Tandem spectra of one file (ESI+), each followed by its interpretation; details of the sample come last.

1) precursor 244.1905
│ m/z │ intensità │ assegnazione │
│ 81.0703 │ 21 │ C6H9+ │
│ 83.0858 │ 26 │ C6H11+ │
│ 93.0700 │ 34 │ C7H9+ │
│ 95.0853 │ 37 │ C7H11+ │
│ 97.0654 │ 27 │ C6H9O+ │
│ 97.1002 │ 16 │  │
│ 107.0856 │ 35 │ C8H11+ │
│ 121.1013 │ 35 │ C9H13+ │
│ 131.0838 │ 20 │  │
│ 138.1283 │ 17 │ C9H16N+ │
│ 163.1487 │ 42 │ C12H19+ loss of CH7NO3 │
│ 180.1743 │ 100 │ C12H22N+ loss of CH2O2 + H2O │
│ 208.1673 │ 16 │  │
│ 226.1815 │ 16 │  │
Annotation: Ion formula C13H26NO3+; adduct and structure open. Class: Fatty Acyls. It comes off at 307 s.

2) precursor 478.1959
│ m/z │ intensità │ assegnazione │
│ 269.1275 │ 17 │ C16H17N2O2+ │
│ 270.1318 │ 7 │  │
│ 271.1087 │ 23 │ C15H15N2O3+ │
│ 297.1252 │ 100 │ C20H15N3+• │
│ 298.1274 │ 27 │  │
│ 343.1317 │ 8 │  │
│ 387.1607 │ 9 │ C25H23O4+ loss of CH5N3O2 │
│ 390.1819 │ 27 │ C23H24N3O3+ loss of C3H4O3 │
│ 391.1910 │ 7 │ C25H27O4+ loss of CHN3O2 │
│ 450.2018 │ 79 │ C25H28N3O5+ loss of CO │
│ 451.2063 │ 28 │  │
│ 460.1872 │ 52 │ C26H26N3O5+ loss of H2O │
│ 461.1915 │ 28 │  │
│ 478.1989 │ 40 │ C26H28N3O6+ (precursor) │
Annotation: Ion formula C26H28N3O6+; adduct and structure open. It comes off at 357 s.
Candidates for C26H27N3O6 [M+H]+, with the chance of each: C=CC1=C(C)C(=O)N=C1C=c1[nH]c(=Cc2[nH]c(C=O)c(C)c2CCC(=O)O)c(CCC(=O)O)c1C (in silico), p=0.06; C=CC1=C(C)C(C=c2[nH]c(=Cc3[nH]c(C=O)c(C)c3CCC(=O)O)c(CCC(=O)O)c2C)=NC1=O (in silico), p=0.06; something else, p=0.88

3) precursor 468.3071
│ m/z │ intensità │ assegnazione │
│ 86.0969 │ 6 │ C5H12N+ │
│ 104.1072 │ 26 │ C5H14NO+ │
│ 125.0007 │ 9 │ C2H6O4P+ │
│ 184.0735 │ 100 │ C5H15NO4P+ │
│ 185.0770 │ 6 │  │
│ 285.2420 │ 4 │  │
│ 450.3009 │ 8 │  │
│ 468.3083 │ 12 │ C22H47NO7P+ (precursor) │
Annotation: Lipid: LPC 14:0 (C22H46NO7P, [M+H]+). It comes off at 384 s.

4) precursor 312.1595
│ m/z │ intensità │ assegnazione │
│ 86.0968 │ 4 │  │
│ 105.0327 │ 5 │ C7H5O+ │
│ 112.0767 │ 5 │ C6H10NO+ │
│ 131.0490 │ 8 │ C9H7O+ │
│ 141.0700 │ 56 │ C11H9+ │
│ 149.0599 │ 5 │ C9H9O2+ │
│ 161.0583 │ 4 │  │
│ 169.0650 │ 100 │ C12H9O+ │
│ 170.0696 │ 14 │  │
│ 197.0581 │ 34 │  │
│ 198.0620 │ 4 │  │
│ 199.0747 │ 13 │ C13H11O2+ │
│ 227.0709 │ 49 │ C14H11O3+ loss of C5H11N │
│ 310.1780 │ 8 │  │
Annotation: Ion formula C19H22NO3+; adduct and structure open. It comes off at 393 s.

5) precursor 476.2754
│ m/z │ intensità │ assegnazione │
│ 120.9672 │ 7 │  │
│ 164.0074 │ 4 │  │
│ 195.0037 │ 10 │ C3H9NaO6P+ │
│ 313.2743 │ 52 │ C19H37O3+ │
│ 314.2766 │ 10 │  │
│ 335.2513 │ 4 │  │
│ 353.2644 │ 6 │  │
│ 415.2224 │ 21 │ C19H37NaO6P+ loss of C2H7NO │
│ 416.2246 │ 5 │  │
│ 433.2339 │ 100 │ C19H39NaO7P+ loss of C2H5N │
│ 434.2370 │ 20 │  │
│ 476.2793 │ 6 │ C21H44NNaO7P+ (precursor) │
Annotation: C21H44NO7P, seen as [M+Na]+: LPE 16:0. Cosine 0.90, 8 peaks. It comes off at 417 s.

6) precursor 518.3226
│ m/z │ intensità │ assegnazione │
│ 86.0971 │ 3 │ C5H12N+ │
│ 104.1072 │ 24 │ C5H14NO+ │
│ 146.9819 │ 19 │ C2H5NaO4P+ │
│ 184.0720 │ 6 │  │
│ 313.2729 │ 21 │ C19H37O3+ │
│ 314.2796 │ 7 │  │
│ 459.2485 │ 100 │ C21H41NaO7P+ loss of C3H9N │
│ 460.2529 │ 24 │  │
│ 461.2524 │ 4 │  │
│ 518.3167 │ 8 │ C24H50NNaO7P+ (precursor) │
Annotation: C24H50NO7P, [M+Na]+: LPC 16:0 or an isomer (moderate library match). The spectrum gives chain length, not branching or attachment site. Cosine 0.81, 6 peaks. It comes off at 420 s.

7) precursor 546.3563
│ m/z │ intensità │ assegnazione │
│ 86.0964 │ 5 │ C5H12N+ │
│ 104.1073 │ 20 │ C5H14NO+ │
│ 184.0731 │ 100 │ C5H15NO4P+ │
│ 185.0768 │ 6 │  │
│ 258.1132 │ 4 │ C15H16NO3+ │
│ 528.3544 │ 4 │  │
│ 546.3543 │ 20 │ C28H53NO7P+ (precursor) │
Annotation: Lipid: LPC 20:3 (C28H52NO7P, [M+H]+). It comes off at 422 s.

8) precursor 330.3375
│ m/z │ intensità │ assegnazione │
│ 70.0661 │ 5 │ C4H8N+ │
│ 88.0757 │ 4 │ C4H10NO+ │
│ 102.0935 │ 4 │  │
│ 286.3123 │ 3 │  │
│ 312.3253 │ 16 │ C20H42NO+ loss of H2O │
│ 330.3371 │ 100 │ C20H44NO2+ (precursor) │
Annotation: Ion formula C20H44NO2+; adduct and structure open. It comes off at 423 s.

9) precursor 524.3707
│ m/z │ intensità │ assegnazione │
│ 86.0972 │ 4 │ C5H12N+ │
│ 104.1070 │ 26 │ C5H14NO+ │
│ 124.9994 │ 4 │  │
│ 184.0729 │ 100 │ C5H15NO4P+ │
│ 185.0770 │ 5 │  │
│ 341.3035 │ 4 │  │
│ 506.3593 │ 4 │ C26H53NO6P+ loss of H2O │
│ 524.3707 │ 18 │ C26H55NO7P+ (precursor) │
Annotation: [M+H]+ of LPC 18:0, C26H54NO7P (rule-based lipid annotation). It comes off at 456 s.

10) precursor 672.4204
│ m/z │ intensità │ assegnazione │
│ 86.0949 │ 4 │  │
│ 146.9810 │ 24 │ C2H5NaO4P+ │
│ 184.0726 │ 10 │  │
│ 343.2301 │ 3 │  │
│ 357.1082 │ 4 │  │
│ 467.3762 │ 14 │  │
│ 468.3789 │ 4 │  │
│ 489.3561 │ 100 │  │
│ 490.3589 │ 25 │  │
│ 491.3605 │ 6 │  │
│ 613.3489 │ 71 │ C30H55NaO9P+ loss of C3H9N │
│ 614.3516 │ 21 │  │
│ 672.4210 │ 34 │ C33H64NNaO9P+ (precursor) │
Annotation: Lipid PC 25:1;O (C33H64NO9P, [M+Na]+); chains and positions are not fixed. It comes off at 480 s.

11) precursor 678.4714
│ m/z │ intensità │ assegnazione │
│ 184.0732 │ 100 │ C5H15NO4P+ │
│ 185.0747 │ 6 │  │
│ 231.1436 │ 4 │  │
│ 350.2581 │ 14 │  │
│ 350.7596 │ 10 │  │
│ 353.2655 │ 67 │  │
Annotation: Ion C35H69NO9P+, likely [M+H]+ of C35H68NO9P; structure open. It comes off at 507 s.

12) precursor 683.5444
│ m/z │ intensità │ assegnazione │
│ 184.0739 │ 11 │ C9H12O4+• │
│ 353.2668 │ 100 │ C19H38NaO4+ │
│ 354.2710 │ 23 │  │
Annotation: Ion formula C38H76NaO8+; adduct and structure open. It comes off at 508 s.

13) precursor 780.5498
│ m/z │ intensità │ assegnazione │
│ 184.0736 │ 100 │ C5H15NO4P+ │
│ 185.0770 │ 8 │  │
│ 780.5455 │ 13 │ C44H79NO8P+ (precursor) │
Annotation: Ion C44H79NO8P+, likely [M+H]+ of C44H78NO8P; structure open. It comes off at 528 s.

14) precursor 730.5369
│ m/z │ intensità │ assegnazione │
│ 86.0952 │ 4 │  │
│ 124.9992 │ 3 │  │
│ 184.0736 │ 100 │ C5H15NO4P+ │
│ 185.0767 │ 6 │  │
│ 547.3950 │ 18 │  │
│ 671.3869 │ 9 │  │
│ 672.3850 │ 4 │  │
│ 730.5365 │ 7 │ C40H77NO8P+ (precursor) │
Annotation: Level 3: PC 32:2 | C40H76NO8P | [M+H]+. It comes off at 530 s.

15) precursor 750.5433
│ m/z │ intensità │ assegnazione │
│ 121.1014 │ 7 │ C9H13+ │
│ 131.0826 │ 10 │  │
│ 184.0721 │ 100 │ C9H12O4+• │
│ 203.1782 │ 11 │  │
│ 292.3060 │ 8 │  │
│ 361.2746 │ 44 │ C23H37O3+ │
│ 362.2809 │ 15 │  │
│ 387.2885 │ 14 │ C25H39O3+ │
│ 390.2762 │ 17 │ C20H41NO4P+ │
│ 391.2758 │ 9 │  │
│ 568.5053 │ 19 │  │
│ 609.5235 │ 12 │ C41H69O3+ │
│ 692.5049 │ 12 │ C40H71NO6P+ loss of C3H6O │
│ 693.4963 │ 9 │  │
Annotation: Ion formula C43H77NO7P+; adduct and structure open. It comes off at 562 s.

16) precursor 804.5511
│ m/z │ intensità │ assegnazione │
│ 146.9823 │ 11 │  │
│ 184.0735 │ 100 │ C5H15NO4P+ │
│ 185.0773 │ 4 │  │
│ 222.0907 │ 4 │  │
│ 354.1308 │ 3 │  │
│ 599.5065 │ 4 │  │
│ 621.4851 │ 14 │  │
│ 622.4863 │ 5 │  │
│ 745.4758 │ 8 │  │
│ 746.4761 │ 4 │  │
│ 804.5548 │ 10 │ C46H79NO8P+ (precursor) │
Annotation: Lipid PC 38:7 (C46H78NO8P, [M+H]+); chains and positions are not fixed. It comes off at 564 s.

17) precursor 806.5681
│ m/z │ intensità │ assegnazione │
│ 86.0967 │ 3 │  │
│ 146.9820 │ 21 │  │
│ 184.0734 │ 100 │ C5H15NO4P+ │
│ 185.0768 │ 6 │  │
│ 599.5029 │ 6 │ C39H67O4+ │
│ 621.4860 │ 19 │  │
│ 622.4885 │ 9 │  │
│ 745.4772 │ 13 │  │
│ 746.4825 │ 6 │  │
│ 804.5518 │ 22 │  │
│ 806.5670 │ 12 │ C46H81NO8P+ (precursor) │
Annotation: Ion C46H81NO8P+, likely [M+H]+ of C46H80NO8P; structure open. It comes off at 570 s.

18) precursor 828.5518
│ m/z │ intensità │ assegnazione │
│ 86.0966 │ 11 │ C5H12N+ │
│ 146.9817 │ 54 │ C2H5NaO4P+ │
│ 184.0739 │ 9 │  │
│ 304.0919 │ 9 │ C10H20NNaO6P+ │
│ 500.3121 │ 6 │  │
│ 623.5033 │ 17 │  │
│ 624.5061 │ 8 │  │
│ 645.4858 │ 100 │  │
│ 646.4881 │ 44 │  │
│ 647.4952 │ 9 │  │
│ 769.4783 │ 71 │ C43H71NaO8P+ loss of C3H9N │
│ 770.4806 │ 35 │  │
│ 771.4838 │ 6 │  │
│ 828.5510 │ 83 │ C46H80NNaO8P+ (precursor) │
Annotation: Ion formula C46H80NNaO8P+; adduct and structure open. Class: Glycerophospholipids. It comes off at 570 s.

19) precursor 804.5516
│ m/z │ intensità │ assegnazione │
│ 86.0963 │ 3 │  │
│ 146.9817 │ 13 │  │
│ 184.0736 │ 100 │ C5H15NO4P+ │
│ 185.0772 │ 5 │  │
│ 599.5051 │ 5 │ C39H67O4+ │
│ 621.4860 │ 26 │  │
│ 622.4901 │ 11 │  │
│ 745.4778 │ 17 │ C43H70O8P+ loss of C3H9N │
│ 746.4801 │ 7 │  │
│ 804.5511 │ 22 │ C46H79NO8P+ (precursor) │
Annotation: Lipid PC 38:7 (C46H78NO8P, [M+H]+); chains and positions are not fixed. It comes off at 598 s.

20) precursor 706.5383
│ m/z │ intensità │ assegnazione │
│ 184.0738 │ 100 │ C5H15NO4P+ │
│ 185.0765 │ 6 │  │
│ 706.5353 │ 3 │ C38H77NO8P+ (precursor) │
Annotation: Lipid: PC 30:0 (C38H76NO8P, [M+H]+). Sum composition; the individual chains are not resolved. It comes off at 603 s.

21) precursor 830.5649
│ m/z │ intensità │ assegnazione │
│ 146.9819 │ 17 │ C2H5NaO4P+ │
│ 184.0735 │ 100 │  │
│ 222.0881 │ 4 │  │
│ 625.5187 │ 5 │  │
│ 645.4863 │ 6 │  │
│ 647.5007 │ 28 │  │
│ 648.5101 │ 10 │  │
│ 689.4960 │ 4 │  │
│ 769.4788 │ 4 │  │
│ 771.4936 │ 19 │ C43H73NaO8P+ loss of C3H9N │
│ 772.4988 │ 8 │  │
│ 828.5552 │ 4 │  │
│ 829.0409 │ 4 │  │
│ 830.5681 │ 33 │ C46H82NNaO8P+ (precursor) │
Annotation: Ion formula C46H82NNaO8P+; adduct and structure open. Class: Glycerophospholipids. It comes off at 610 s.

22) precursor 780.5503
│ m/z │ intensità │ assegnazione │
│ 86.0959 │ 13 │ C5H12N+ │
│ 146.9817 │ 69 │ C2H5NaO4P+ │
│ 184.0737 │ 50 │  │
│ 255.1229 │ 5 │ C13H19O5+ │
│ 439.2354 │ 5 │  │
│ 465.2359 │ 7 │ C23H39NaO6P+ │
│ 575.4980 │ 28 │  │
│ 576.5126 │ 14 │  │
│ 597.4881 │ 67 │  │
│ 598.4830 │ 26 │  │
│ 721.4776 │ 62 │ C39H71NaO8P+ loss of C3H9N │
│ 722.4827 │ 26 │  │
│ 723.4905 │ 6 │ C39H73NaO8P+ loss of C3H7N │
│ 780.5500 │ 100 │ C42H80NNaO8P+ (precursor) │
Annotation: Ion C42H80NNaO8P+, likely [M+Na]+ of C42H80NO8P; structure open. Class: Glycerophospholipids. It comes off at 703 s.

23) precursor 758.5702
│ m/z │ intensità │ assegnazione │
│ 84.0796 │ 13 │  │
│ 86.0966 │ 10 │ C5H12N+ │
│ 110.0709 │ 34 │  │
│ 120.0814 │ 13 │ C8H10N+ │
│ 129.1027 │ 18 │  │
│ 136.0765 │ 9 │ C8H10NO+ │
│ 141.1033 │ 6 │  │
│ 184.0743 │ 100 │ C5H15NO4P+ │
│ 185.0800 │ 10 │  │
│ 185.1651 │ 10 │  │
│ 212.1035 │ 5 │  │
│ 237.1308 │ 6 │  │
│ 654.3456 │ 5 │  │
│ 758.5731 │ 6 │ C42H81NO8P+ (precursor) │
Annotation: Fragments are those of a phosphatidylcholine. Mass fits PC 34:2, C42H80NO8P, as [M+H]+. It comes off at 797 s.

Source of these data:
Source: Homo sapiens
Mass spectrometer: maXis
Preparation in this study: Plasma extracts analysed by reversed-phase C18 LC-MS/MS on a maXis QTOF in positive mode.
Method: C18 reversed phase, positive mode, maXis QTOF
Material: blood plasma
Project: ONR - Human-Plasma - QTOF
Repository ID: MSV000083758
